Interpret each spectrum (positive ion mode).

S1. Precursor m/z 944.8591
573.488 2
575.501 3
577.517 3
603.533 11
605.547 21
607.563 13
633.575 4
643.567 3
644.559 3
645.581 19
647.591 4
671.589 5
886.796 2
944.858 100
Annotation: Level 4: C60H114NO6+. RT = 662 s.
Annotated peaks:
573.488 = C37H65O4+
575.501 = C37H67O4+
577.517 = C37H69O4+
603.533 = C39H71O4+
643.567 = C42H75O4+
644.559 = C41H74NO4+
645.581 = C42H77O4+
671.589 = C43H77NO4+•
944.858 = C60H114NO6+ precursor

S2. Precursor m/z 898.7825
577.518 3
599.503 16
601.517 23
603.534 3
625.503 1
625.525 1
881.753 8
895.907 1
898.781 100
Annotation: Ion formula C57H104NO6+; adduct and structure open. Estimated probability 0.99. RT = 753 s.
Annotated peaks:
577.518 = C37H69O4+
599.503 = C39H67O4+
601.517 = C39H69O4+
603.534 = C39H71O4+
898.781 = C57H104NO6+ precursor

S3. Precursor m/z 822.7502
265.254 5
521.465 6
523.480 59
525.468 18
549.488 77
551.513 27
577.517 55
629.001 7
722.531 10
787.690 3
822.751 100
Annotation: TG 48:1, C51H96O6, [M+NH4]+ (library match). RT = 703 s.
Annotated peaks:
265.254 = C18H33O+
549.488 = C35H65O4+
577.517 = C37H69O4+
822.751 = C51H100NO6+ precursor

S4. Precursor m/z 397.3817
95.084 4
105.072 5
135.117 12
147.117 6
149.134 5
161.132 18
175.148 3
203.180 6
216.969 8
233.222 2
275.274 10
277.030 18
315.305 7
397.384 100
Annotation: Ion formula C29H49+; adduct and structure open. Estimated probability 0.90. RT = 656 s.
Annotated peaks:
135.117 = C10H15+
147.117 = C11H15+
161.132 = C12H17+
175.148 = C13H19+
203.180 = C15H23+ loss of C14H26
275.274 = C20H35+ loss of C9H14
315.305 = C23H39+ loss of C6H10
397.384 = C29H49+ precursor

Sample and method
Source: Homo sapiens
Method: QTOF positive mode
Material: plasma
Dataset: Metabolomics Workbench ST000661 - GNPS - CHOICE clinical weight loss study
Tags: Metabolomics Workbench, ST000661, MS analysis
